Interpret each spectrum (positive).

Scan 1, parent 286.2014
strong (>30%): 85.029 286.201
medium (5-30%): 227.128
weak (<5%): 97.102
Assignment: Ion formula C15H28NO4+; adduct and structure open. Likely class: Fatty Acyls. Confidence 1.00. Observed at 5.6 min.
Peaks: 85.029 C4H5O2+ | 97.102 C7H13+ (C8H15NO4 lost) | 227.128 C12H19O4+ (C3H9N lost) | 286.201 C15H28NO4+ (precursor)

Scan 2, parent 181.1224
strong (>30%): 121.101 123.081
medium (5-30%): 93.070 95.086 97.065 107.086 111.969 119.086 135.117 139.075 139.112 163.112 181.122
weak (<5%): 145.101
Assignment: Ion formula C11H17O2+; adduct and structure open. Confidence 1.00. Observed at 5.6 min.
Peaks: 93.070 C7H9+ (C4H8O2 lost) | 95.086 C7H11+ (C4H6O2 lost) | 97.065 C6H9O+ (C5H8O lost) | 107.086 C8H11+ (C3H6O2 lost) | 119.086 C9H11+ (C2H6O2 lost) | 121.101 C9H13+ (C2H4O2 lost) | 135.117 C10H15+ (CH2O2 lost) | 139.075 C8H11O2+ (C3H6 lost) | 139.112 C9H15O+ (C2H2O lost) | 145.101 C11H13+ (2 H2O lost) | 163.112 C11H15O+ (H2O lost) | 181.122 C11H17O2+ (precursor)

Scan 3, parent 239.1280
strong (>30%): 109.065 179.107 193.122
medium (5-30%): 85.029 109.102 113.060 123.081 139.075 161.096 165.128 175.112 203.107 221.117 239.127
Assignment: Likely formula C13H18O4 ([M+H]+, ion C13H19O4+). Confidence 0.88. Observed at 5.6 min.
Peaks: 85.029 C4H5O2+ (C9H14O2 lost) | 109.065 C7H9O+ (C6H10O3 lost) | 109.102 C8H13+ (C5H6O4 lost) | 113.060 C6H9O2+ (C7H10O2 lost) | 139.075 C8H11O2+ (C5H8O2 lost) | 161.096 C11H13O+ (C2H6O3 lost) | 165.128 C11H17O+ (C2H2O3 lost) | 175.112 C12H15O+ (CH2O2 + H2O lost) | 179.107 C11H15O2+ (C2H4O2 lost) | 193.122 C12H17O2+ (CH2O2 lost) | 203.107 C13H15O2+ (2 H2O lost) | 221.117 C13H17O3+ (H2O lost) | 239.127 C13H19O4+ (precursor)

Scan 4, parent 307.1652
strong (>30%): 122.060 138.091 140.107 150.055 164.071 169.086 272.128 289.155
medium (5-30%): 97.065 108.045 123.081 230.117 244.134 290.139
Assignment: Ion formula C16H23N2O4+; adduct and structure open. Confidence 0.98. Observed at 5.7 min.
Peaks: 97.065 C6H9O+ | 108.045 C6H6NO+ (C10H17NO3 lost) | 122.060 C7H8NO+ (C9H15NO3 lost) | 138.091 C8H12NO+ (C8H11NO3 lost) | 140.107 C8H14NO+ (C8H9NO3 lost) | 150.055 C8H8NO2+ (C8H15NO2 lost) | 164.071 C9H10NO2+ (C7H13NO2 lost) | 169.086 C9H13O3+ (C7H10N2O lost) | 230.117 C14H16NO2+ (C2H7NO2 lost) | 244.134 C15H18NO2+ (CH5NO2 lost) | 289.155 C16H21N2O3+ (H2O lost) | 290.139 C16H20NO4+ (NH3 lost)

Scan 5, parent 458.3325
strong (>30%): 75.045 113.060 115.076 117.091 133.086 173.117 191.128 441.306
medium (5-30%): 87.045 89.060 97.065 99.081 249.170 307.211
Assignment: Likely formula C21H44O9 ([M+NH4]+, ion C21H48NO9+). Confidence 0.98. Observed at 5.7 min.
Peaks: 75.045 C3H7O2+ | 87.045 C4H7O2+ | 89.060 C4H9O2+ | 97.065 C6H9O+ | 99.081 C6H11O+ | 113.060 C6H9O2+ | 115.076 C6H11O2+ | 117.091 C6H13O2+ | 133.086 C6H13O3+ | 173.117 C9H17O3+ | 191.128 C9H19O4+ | 249.170 C12H25O5+ | 441.306 C21H45O9+ (NH3 lost)

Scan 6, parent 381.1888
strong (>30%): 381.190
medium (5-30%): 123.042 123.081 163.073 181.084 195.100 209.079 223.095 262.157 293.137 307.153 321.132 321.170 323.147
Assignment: Likely formula C18H30O7 ([M+Na]+, ion C18H30NaO7+). Confidence 0.91. Observed at 5.9 min.
Peaks: 123.042 C5H8NaO2+ | 163.073 C8H12NaO2+ | 181.084 C8H14NaO3+ | 195.100 C9H16NaO3+ (C9H14O4 lost) | 209.079 C9H14NaO4+ (C9H16O3 lost) | 223.095 C10H16NaO4+ (C8H14O3 lost) | 262.157 C16H22O3+• | 293.137 C14H22NaO5+ (C4H8O2 lost) | 307.153 C15H24NaO5+ (C3H6O2 lost) | 321.132 C15H22NaO6+ (C3H8O lost) | 321.170 C18H25O5+ (H5NaO2 lost) | 323.147 C15H24NaO6+ (C3H6O lost) | 381.190 C18H30NaO7+ (precursor)

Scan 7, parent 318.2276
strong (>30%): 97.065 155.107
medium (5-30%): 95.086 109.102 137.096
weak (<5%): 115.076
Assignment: Likely formula C16H28O5 ([M+NH4]+, ion C16H32NO5+). Confidence 0.97. Observed at 5.9 min.
Peaks: 95.086 C7H11+ | 97.065 C6H9O+ | 109.102 C8H13+ | 115.076 C6H11O2+ | 137.096 C9H13O+ (C7H19NO4 lost) | 155.107 C9H15O2+ (C7H17NO3 lost)

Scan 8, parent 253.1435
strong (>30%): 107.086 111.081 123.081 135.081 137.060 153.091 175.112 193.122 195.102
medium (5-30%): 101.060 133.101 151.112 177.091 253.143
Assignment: Ion formula C14H21O4+; adduct and structure open. Confidence 0.99. Observed at 5.9 min.
Peaks: 101.060 C5H9O2+ (C9H12O2 lost) | 107.086 C8H11+ (C6H10O4 lost) | 111.081 C7H11O+ (C7H10O3 lost) | 133.101 C10H13+ (C4H8O4 lost) | 135.081 C9H11O+ (C5H10O3 lost) | 137.060 C8H9O2+ (C6H12O2 lost) | 151.112 C10H15O+ (C4H6O3 lost) | 153.091 C9H13O2+ (C5H8O2 lost) | 175.112 C12H15O+ (C2H6O3 lost) | 177.091 C11H13O2+ (C3H8O2 lost) | 193.122 C12H17O2+ (C2H4O2 lost) | 195.102 C11H15O3+ (C3H6O lost) | 253.143 C14H21O4+ (precursor)

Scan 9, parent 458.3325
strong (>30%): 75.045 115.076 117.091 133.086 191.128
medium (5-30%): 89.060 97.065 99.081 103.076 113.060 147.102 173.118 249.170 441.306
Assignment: Likely formula C21H44O9 ([M+NH4]+, ion C21H48NO9+). Confidence 0.97. Observed at 5.9 min.
Peaks: 75.045 C3H7O2+ | 89.060 C4H9O2+ | 97.065 C6H9O+ | 99.081 C6H11O+ | 103.076 C5H11O2+ | 113.060 C6H9O2+ | 115.076 C6H11O2+ | 117.091 C6H13O2+ | 133.086 C6H13O3+ | 147.102 C7H15O3+ | 173.118 C9H17O3+ | 191.128 C9H19O4+ | 249.170 C12H25O5+ | 441.306 C21H45O9+ (NH3 lost)

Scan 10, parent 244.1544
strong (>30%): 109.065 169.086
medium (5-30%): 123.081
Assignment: Ion formula C12H22NO4+; adduct and structure open. Confidence 1.00. Observed at 6.0 min.
Peaks: 109.065 C7H9O+ (C5H13NO3 lost) | 169.086 C9H13O3+ (C3H9NO lost)

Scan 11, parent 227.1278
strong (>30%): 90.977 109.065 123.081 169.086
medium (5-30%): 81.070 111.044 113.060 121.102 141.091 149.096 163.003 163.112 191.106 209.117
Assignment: Likely formula C12H18O4 ([M+H]+, ion C12H19O4+). Confidence 0.81. Observed at 6.0 min.
Peaks: 81.070 C6H9+ (C6H10O4 lost) | 109.065 C7H9O+ (C5H10O3 lost) | 111.044 C6H7O2+ (C6H12O2 lost) | 113.060 C6H9O2+ (C6H10O2 lost) | 121.102 C9H13+ (C3H6O4 lost) | 141.091 C8H13O2+ (C4H6O2 lost) | 149.096 C10H13O+ (C2H6O3 lost) | 163.112 C11H15O+ (CH2O2 + H2O lost) | 169.086 C9H13O3+ (C3H6O lost) | 191.106 C12H15O2+ (2 H2O lost) | 209.117 C12H17O3+ (H2O lost)

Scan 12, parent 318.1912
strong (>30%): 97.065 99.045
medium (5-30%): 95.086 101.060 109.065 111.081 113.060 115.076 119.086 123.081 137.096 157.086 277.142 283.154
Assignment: Ion formula C15H28NO6+; adduct and structure open. Confidence 0.99. Observed at 6.1 min.
Peaks: 95.086 C7H11+ | 97.065 C6H9O+ | 99.045 C5H7O2+ | 101.060 C5H9O2+ | 109.065 C7H9O+ | 111.081 C7H11O+ | 113.060 C6H9O2+ | 115.076 C6H11O2+ | 119.086 C9H11+ (C6H17NO6 lost) | 137.096 C9H13O+ (C6H15NO5 lost) | 157.086 C8H13O3+ (C7H15NO3 lost) | 283.154 C15H23O5+ (H2O + NH3 lost)

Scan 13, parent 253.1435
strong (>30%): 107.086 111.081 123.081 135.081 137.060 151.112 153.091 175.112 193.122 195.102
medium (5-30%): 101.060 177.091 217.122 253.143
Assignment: Ion formula C14H21O4+; adduct and structure open. Confidence 0.99. Observed at 6.1 min.
Peaks: 101.060 C5H9O2+ (C9H12O2 lost) | 107.086 C8H11+ (C6H10O4 lost) | 111.081 C7H11O+ (C7H10O3 lost) | 135.081 C9H11O+ (C5H10O3 lost) | 137.060 C8H9O2+ (C6H12O2 lost) | 151.112 C10H15O+ (C4H6O3 lost) | 153.091 C9H13O2+ (C5H8O2 lost) | 175.112 C12H15O+ (C2H6O3 lost) | 177.091 C11H13O2+ (C3H8O2 lost) | 193.122 C12H17O2+ (C2H4O2 lost) | 195.102 C11H15O3+ (C3H6O lost) | 217.122 C14H17O2+ (2 H2O lost) | 253.143 C14H21O4+ (precursor)

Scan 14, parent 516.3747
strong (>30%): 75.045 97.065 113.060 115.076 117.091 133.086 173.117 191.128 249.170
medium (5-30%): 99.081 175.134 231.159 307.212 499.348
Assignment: Likely formula C24H50O10 ([M+NH4]+, ion C24H54NO10+). Confidence 0.96. Observed at 6.4 min.
Peaks: 75.045 C3H7O2+ | 97.065 C6H9O+ | 99.081 C6H11O+ | 113.060 C6H9O2+ | 115.076 C6H11O2+ | 117.091 C6H13O2+ | 133.086 C6H13O3+ | 173.117 C9H17O3+ | 175.134 C9H19O3+ | 191.128 C9H19O4+ | 231.159 C12H23O4+ | 249.170 C12H25O5+ | 499.348 C24H51O10+ (NH3 lost)

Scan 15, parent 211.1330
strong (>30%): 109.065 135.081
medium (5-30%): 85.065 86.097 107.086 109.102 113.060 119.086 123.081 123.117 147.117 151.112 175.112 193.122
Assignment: Ion formula C12H19O3+; adduct and structure open. Confidence 1.00. Observed at 6.4 min.
Peaks: 85.065 C5H9O+ (C7H10O2 lost) | 107.086 C8H11+ (C4H8O3 lost) | 109.065 C7H9O+ (C5H10O2 lost) | 109.102 C8H13+ (C4H6O3 lost) | 113.060 C6H9O2+ (C6H10O lost) | 119.086 C9H11+ (C3H8O3 lost) | 123.117 C9H15+ (C3H4O3 lost) | 135.081 C9H11O+ (C3H8O2 lost) | 147.117 C11H15+ (CH2O2 + H2O lost) | 151.112 C10H15O+ (C2H4O2 lost) | 175.112 C12H15O+ (2 H2O lost) | 193.122 C12H17O2+ (H2O lost)

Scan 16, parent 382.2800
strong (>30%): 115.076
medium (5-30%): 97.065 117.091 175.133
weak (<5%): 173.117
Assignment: Likely formula C18H36O7 ([M+NH4]+, ion C18H40NO7+). Likely class: Organooxygen compounds. Confidence 0.99. Observed at 6.5 min.
Peaks: 97.065 C6H9O+ | 115.076 C6H11O2+ | 117.091 C6H13O2+ | 173.117 C9H17O3+ | 175.133 C9H19O3+
Ranked candidates for C18H36O7 [M+NH4]+: CC(O)COC(C)COC(C)COC(C)COC(C)COCC1CO1 (in silico) (0.07) | CC(O)COC(C)COCC(C)OCC(C)OCC1COC(C)(C)O1 (0.04) | CC(=O)COCC(C)OCC(C)OCC(C)OCC(C)OCC(C)O (in silico) (0.03) | other (0.86)

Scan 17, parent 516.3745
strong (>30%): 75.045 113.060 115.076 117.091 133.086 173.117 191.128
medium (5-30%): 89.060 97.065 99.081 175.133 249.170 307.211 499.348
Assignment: Likely formula C24H50O10 ([M+NH4]+, ion C24H54NO10+). Confidence 0.96. Observed at 6.5 min.
Peaks: 75.045 C3H7O2+ | 89.060 C4H9O2+ | 97.065 C6H9O+ | 99.081 C6H11O+ | 113.060 C6H9O2+ | 115.076 C6H11O2+ | 117.091 C6H13O2+ | 133.086 C6H13O3+ | 173.117 C9H17O3+ | 175.133 C9H19O3+ | 191.128 C9H19O4+ | 249.170 C12H25O5+ | 499.348 C24H51O10+ (NH3 lost)

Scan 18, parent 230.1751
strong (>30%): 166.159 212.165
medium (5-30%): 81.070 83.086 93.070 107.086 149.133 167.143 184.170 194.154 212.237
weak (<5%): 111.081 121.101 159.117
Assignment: Likely formula C12H23NO3 ([M+H]+, ion C12H24NO3+). Likely class: Fatty Acyls. Confidence 0.98. Observed at 6.6 min.
Peaks: 81.070 C6H9+ (C6H15NO3 lost) | 83.086 C6H11+ (C6H13NO3 lost) | 93.070 C7H9+ (C5H15NO3 lost) | 107.086 C8H11+ (C4H13NO3 lost) | 111.081 C7H11O+ (C5H13NO2 lost) | 121.101 C9H13+ (C3H11NO3 lost) | 149.133 C11H17+ (CH7NO3 lost) | 159.117 C12H15+ (H9NO3 lost) | 166.159 C11H20N+ (CH2O2 + H2O lost) | 167.143 C11H19O+ (CH5NO2 lost) | 184.170 C11H22NO+ (CH2O2 lost) | 194.154 C12H20NO+ (2 H2O lost) | 212.165 C12H22NO2+ (H2O lost)
Ranked candidates for C12H23NO3 [M+H]+: 12-amino-12-oxododecanoic acid, NC(=O)CCCCCCCCCCC(=O)O (in silico) (0.21) | other (0.79)

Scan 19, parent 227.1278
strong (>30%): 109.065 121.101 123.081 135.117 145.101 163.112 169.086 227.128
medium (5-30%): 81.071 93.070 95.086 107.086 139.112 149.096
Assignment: Ion formula C12H19O4+; adduct and structure open. Confidence 0.99. Observed at 6.6 min.
Peaks: 81.071 C6H9+ (C6H10O4 lost) | 93.070 C7H9+ (C5H10O4 lost) | 95.086 C7H11+ (C5H8O4 lost) | 107.086 C8H11+ (C4H8O4 lost) | 109.065 C7H9O+ (C5H10O3 lost) | 121.101 C9H13+ (C3H6O4 lost) | 135.117 C10H15+ (C2H4O4 lost) | 139.112 C9H15O+ (C3H4O3 lost) | 145.101 C11H13+ (CH6O4 lost) | 149.096 C10H13O+ (C2H6O3 lost) | 163.112 C11H15O+ (CH2O2 + H2O lost) | 169.086 C9H13O3+ (C3H6O lost) | 227.128 C12H19O4+ (precursor)

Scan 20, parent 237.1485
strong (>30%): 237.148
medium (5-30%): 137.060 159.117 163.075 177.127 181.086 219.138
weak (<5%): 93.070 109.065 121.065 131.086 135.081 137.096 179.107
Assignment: Likely formula C14H20O3 ([M+H]+, ion C14H21O3+). Confidence 0.90. Observed at 6.6 min.
Peaks: 93.070 C7H9+ (C7H12O3 lost) | 109.065 C7H9O+ (C7H12O2 lost) | 121.065 C8H9O+ (C6H12O2 lost) | 131.086 C10H11+ (C4H10O3 lost) | 135.081 C9H11O+ (C5H10O2 lost) | 137.060 C8H9O2+ (C6H12O lost) | 137.096 C9H13O+ (C5H8O2 lost) | 159.117 C12H15+ (C2H6O3 lost) | 163.075 C10H11O2+ (C4H10O lost) | 177.127 C12H17O+ (C2H4O2 lost) | 179.107 C11H15O2+ (C3H6O lost) | 181.086 C10H13O3+ (C4H8 lost) | 219.138 C14H19O2+ (H2O lost) | 237.148 C14H21O3+ (precursor)

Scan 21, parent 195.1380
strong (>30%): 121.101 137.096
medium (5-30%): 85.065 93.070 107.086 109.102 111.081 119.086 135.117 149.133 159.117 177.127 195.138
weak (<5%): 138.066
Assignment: Ion formula C12H19O2+; adduct and structure open. Confidence 1.00. Observed at 6.7 min.
Peaks: 85.065 C5H9O+ (C7H10O lost) | 93.070 C7H9+ (C5H10O2 lost) | 107.086 C8H11+ (C4H8O2 lost) | 109.102 C8H13+ (C4H6O2 lost) | 111.081 C7H11O+ (C5H8O lost) | 119.086 C9H11+ (C3H8O2 lost) | 121.101 C9H13+ (C3H6O2 lost) | 135.117 C10H15+ (C2H4O2 lost) | 137.096 C9H13O+ (C3H6O lost) | 149.133 C11H17+ (CH2O2 lost) | 159.117 C12H15+ (2 H2O lost) | 177.127 C12H17O+ (H2O lost) | 195.138 C12H19O2+ (precursor)

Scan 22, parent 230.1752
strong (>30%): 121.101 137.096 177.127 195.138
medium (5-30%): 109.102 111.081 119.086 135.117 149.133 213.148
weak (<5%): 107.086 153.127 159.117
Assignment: Likely formula C12H20O3 ([M+NH4]+, ion C12H24NO3+). Likely class: Lactones. Confidence 0.97. Observed at 6.7 min.
Peaks: 107.086 C8H11+ (C4H13NO3 lost) | 109.102 C8H13+ (C4H11NO3 lost) | 111.081 C7H11O+ (C5H13NO2 lost) | 119.086 C9H11+ (C3H13NO3 lost) | 121.101 C9H13+ (C3H11NO3 lost) | 135.117 C10H15+ (C2H9NO3 lost) | 137.096 C9H13O+ (C3H11NO2 lost) | 149.133 C11H17+ (CH7NO3 lost) | 153.127 C10H17O+ (C2H7NO2 lost) | 159.117 C12H15+ (H9NO3 lost) | 177.127 C12H17O+ (2 H2O + NH3 lost) | 195.138 C12H19O2+ (H2O + NH3 lost) | 213.148 C12H21O3+ (NH3 lost)

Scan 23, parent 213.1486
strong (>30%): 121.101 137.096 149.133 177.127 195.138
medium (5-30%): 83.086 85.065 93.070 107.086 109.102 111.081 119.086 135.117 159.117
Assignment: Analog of gamma-Decalactone (CCCCCCC1CCC(=O)O1); mass difference +42.0106, +C2H2O. Likely C12H20O3, observed as [M+H]+. The link is tentative. Observed at 6.7 min.
Peaks: 83.086 C6H11+ (C6H10O3 lost) | 85.065 C5H9O+ (C7H12O2 lost) | 93.070 C7H9+ (C5H12O3 lost) | 107.086 C8H11+ (C4H10O3 lost) | 109.102 C8H13+ (C4H8O3 lost) | 111.081 C7H11O+ (C5H10O2 lost) | 119.086 C9H11+ (C3H10O3 lost) | 135.117 C10H15+ (C2H6O3 lost) | 137.096 C9H13O+ (C3H8O2 lost) | 177.127 C12H17O+ (2 H2O lost) | 195.138 C12H19O2+ (H2O lost)

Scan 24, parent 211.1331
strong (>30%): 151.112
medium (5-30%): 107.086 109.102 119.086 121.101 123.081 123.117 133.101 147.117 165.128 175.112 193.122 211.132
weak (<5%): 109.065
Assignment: Likely formula C12H18O3 ([M+H]+, ion C12H19O3+). Confidence 0.90. Observed at 6.8 min.
Peaks: 107.086 C8H11+ (C4H8O3 lost) | 109.065 C7H9O+ (C5H10O2 lost) | 109.102 C8H13+ (C4H6O3 lost) | 119.086 C9H11+ (C3H8O3 lost) | 121.101 C9H13+ (C3H6O3 lost) | 123.117 C9H15+ (C3H4O3 lost) | 133.101 C10H13+ (C2H6O3 lost) | 147.117 C11H15+ (CH2O2 + H2O lost) | 151.112 C10H15O+ (C2H4O2 lost) | 165.128 C11H17O+ (CH2O2 lost) | 175.112 C12H15O+ (2 H2O lost) | 193.122 C12H17O2+ (H2O lost) | 211.132 C12H19O3+ (precursor)
Ranked candidates for C12H18O3 [M+H]+: Jasmonic acid, CCC=CCC1C(=O)CCC1CC(=O)O (0.21) | CCCc1oc(CCC(=O)O)c(C)c1C (in silico) (0.09) | other (0.70)

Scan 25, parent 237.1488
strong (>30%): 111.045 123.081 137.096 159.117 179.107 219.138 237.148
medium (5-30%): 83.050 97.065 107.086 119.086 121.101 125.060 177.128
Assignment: Likely formula C14H20O3 ([M+H]+, ion C14H21O3+). Confidence 0.84. Observed at 6.9 min.
Peaks: 83.050 C5H7O+ (C9H14O2 lost) | 97.065 C6H9O+ (C8H12O2 lost) | 107.086 C8H11+ (C6H10O3 lost) | 111.045 C6H7O2+ (C8H14O lost) | 119.086 C9H11+ (C5H10O3 lost) | 121.101 C9H13+ (C5H8O3 lost) | 125.060 C7H9O2+ (C7H12O lost) | 137.096 C9H13O+ (C5H8O2 lost) | 159.117 C12H15+ (C2H6O3 lost) | 177.128 C12H17O+ (C2H4O2 lost) | 179.107 C11H15O2+ (C3H6O lost) | 219.138 C14H19O2+ (H2O lost) | 237.148 C14H21O3+ (precursor)
Ranked candidates for C14H20O3 [M+H]+: CC(=O)C=C(C)C12OOC(C=C1C)CC2(C)C (0.39) | CC(=O)C=C(C)C12OC1(C)C1OC1CC2(C)C (0.07) | CC(=O)C=CC12OC1(C)C1(CCC2(C)C)CO1 (0.05) | other (0.49)

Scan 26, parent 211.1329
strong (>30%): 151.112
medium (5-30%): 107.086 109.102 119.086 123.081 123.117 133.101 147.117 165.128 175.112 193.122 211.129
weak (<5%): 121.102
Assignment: Likely formula C12H18O3 ([M+H]+, ion C12H19O3+). Confidence 0.90. Observed at 7.0 min.
Peaks: 107.086 C8H11+ (C4H8O3 lost) | 109.102 C8H13+ (C4H6O3 lost) | 119.086 C9H11+ (C3H8O3 lost) | 121.102 C9H13+ (C3H6O3 lost) | 123.117 C9H15+ (C3H4O3 lost) | 133.101 C10H13+ (C2H6O3 lost) | 147.117 C11H15+ (CH2O2 + H2O lost) | 151.112 C10H15O+ (C2H4O2 lost) | 165.128 C11H17O+ (CH2O2 lost) | 175.112 C12H15O+ (2 H2O lost) | 193.122 C12H17O2+ (H2O lost)
Ranked candidates for C12H18O3 [M+H]+: Jasmonic acid, CCC=CCC1C(=O)CCC1CC(=O)O (0.21) | CCCc1oc(CCC(=O)O)c(C)c1C (in silico) (0.09) | other (0.70)

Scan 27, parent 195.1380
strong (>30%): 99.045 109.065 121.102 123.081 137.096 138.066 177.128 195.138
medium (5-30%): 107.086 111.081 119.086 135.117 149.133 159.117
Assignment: Ion formula C12H19O2+; adduct and structure open. Confidence 1.00. Observed at 7.0 min.
Peaks: 99.045 C5H7O2+ (C7H12 lost) | 107.086 C8H11+ (C4H8O2 lost) | 109.065 C7H9O+ (C5H10O lost) | 111.081 C7H11O+ (C5H8O lost) | 119.086 C9H11+ (C3H8O2 lost) | 121.102 C9H13+ (C3H6O2 lost) | 135.117 C10H15+ (C2H4O2 lost) | 137.096 C9H13O+ (C3H6O lost) | 149.133 C11H17+ (CH2O2 lost) | 159.117 C12H15+ (2 H2O lost) | 177.128 C12H17O+ (H2O lost) | 195.138 C12H19O2+ (precursor)

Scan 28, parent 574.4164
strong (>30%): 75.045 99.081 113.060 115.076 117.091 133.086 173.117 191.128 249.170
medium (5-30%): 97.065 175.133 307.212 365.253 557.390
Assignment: Likely formula C27H56O11 ([M+NH4]+, ion C27H60NO11+). Confidence 0.96. Observed at 7.0 min.
Peaks: 75.045 C3H7O2+ | 97.065 C6H9O+ | 99.081 C6H11O+ | 113.060 C6H9O2+ | 115.076 C6H11O2+ | 117.091 C6H13O2+ | 133.086 C6H13O3+ | 173.117 C9H17O3+ | 175.133 C9H19O3+ | 191.128 C9H19O4+ | 249.170 C12H25O5+ | 307.212 C15H31O6+ | 557.390 C27H57O11+ (NH3 lost)

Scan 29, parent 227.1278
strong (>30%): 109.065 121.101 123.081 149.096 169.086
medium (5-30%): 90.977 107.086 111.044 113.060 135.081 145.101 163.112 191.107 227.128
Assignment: Likely formula C12H18O4 ([M+H]+, ion C12H19O4+). Confidence 0.85. Observed at 7.1 min.
Peaks: 107.086 C8H11+ (C4H8O4 lost) | 109.065 C7H9O+ (C5H10O3 lost) | 111.044 C6H7O2+ (C6H12O2 lost) | 113.060 C6H9O2+ (C6H10O2 lost) | 121.101 C9H13+ (C3H6O4 lost) | 135.081 C9H11O+ (C3H8O3 lost) | 145.101 C11H13+ (CH6O4 lost) | 149.096 C10H13O+ (C2H6O3 lost) | 163.112 C11H15O+ (CH2O2 + H2O lost) | 169.086 C9H13O3+ (C3H6O lost) | 191.107 C12H15O2+ (2 H2O lost) | 227.128 C12H19O4+ (precursor)

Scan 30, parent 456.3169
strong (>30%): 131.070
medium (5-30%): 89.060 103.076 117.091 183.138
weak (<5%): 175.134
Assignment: Likely formula C21H42O9 ([M+NH4]+, ion C21H46NO9+). Confidence 0.97. Observed at 7.1 min.
Peaks: 89.060 C4H9O2+ | 103.076 C5H11O2+ | 117.091 C6H13O2+ | 131.070 C6H11O3+ | 175.134 C9H19O3+ | 183.138 C11H19O2+

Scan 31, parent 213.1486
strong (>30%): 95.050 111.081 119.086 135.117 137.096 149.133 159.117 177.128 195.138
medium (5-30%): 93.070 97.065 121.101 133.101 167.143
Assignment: Likely formula C12H20O3 ([M+H]+, ion C12H21O3+). Confidence 0.88. Observed at 7.1 min.
Peaks: 93.070 C7H9+ (C5H12O3 lost) | 95.050 C6H7O+ (C6H14O2 lost) | 97.065 C6H9O+ (C6H12O2 lost) | 111.081 C7H11O+ (C5H10O2 lost) | 119.086 C9H11+ (C3H10O3 lost) | 121.101 C9H13+ (C3H8O3 lost) | 133.101 C10H13+ (C2H8O3 lost) | 135.117 C10H15+ (C2H6O3 lost) | 137.096 C9H13O+ (C3H8O2 lost) | 149.133 C11H17+ (CH2O2 + H2O lost) | 159.117 C12H15+ (3 H2O lost) | 167.143 C11H19O+ (CH2O2 lost) | 177.128 C12H17O+ (2 H2O lost) | 195.138 C12H19O2+ (H2O lost)

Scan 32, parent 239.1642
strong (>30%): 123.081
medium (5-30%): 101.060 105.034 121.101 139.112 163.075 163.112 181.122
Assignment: Ion formula C14H23O3+; adduct and structure open. Confidence 0.97. Observed at 7.1 min.
Peaks: 101.060 C5H9O2+ (C9H14O lost) | 105.034 C7H5O+ (C7H18O2 lost) | 121.101 C9H13+ (C5H10O3 lost) | 139.112 C9H15O+ (C5H8O2 lost) | 163.112 C11H15O+ (C3H8O2 lost) | 181.122 C11H17O2+ (C3H6O lost)

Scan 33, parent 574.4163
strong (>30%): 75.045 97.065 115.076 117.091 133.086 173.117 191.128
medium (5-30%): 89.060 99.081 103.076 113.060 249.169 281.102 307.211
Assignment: Likely formula C27H56O11 ([M+NH4]+, ion C27H60NO11+). Confidence 0.92. Observed at 7.2 min.
Peaks: 75.045 C3H7O2+ | 89.060 C4H9O2+ | 97.065 C6H9O+ | 99.081 C6H11O+ | 103.076 C5H11O2+ | 113.060 C6H9O2+ | 115.076 C6H11O2+ | 117.091 C6H13O2+ | 133.086 C6H13O3+ | 173.117 C9H17O3+ | 191.128 C9H19O4+ | 249.169 C12H25O5+ | 307.211 C15H31O6+

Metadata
Acquired on: Q Exactive
Study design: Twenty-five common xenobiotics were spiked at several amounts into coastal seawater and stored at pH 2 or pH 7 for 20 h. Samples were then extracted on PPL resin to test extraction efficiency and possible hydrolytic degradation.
Run details: run type: blank
Dataset: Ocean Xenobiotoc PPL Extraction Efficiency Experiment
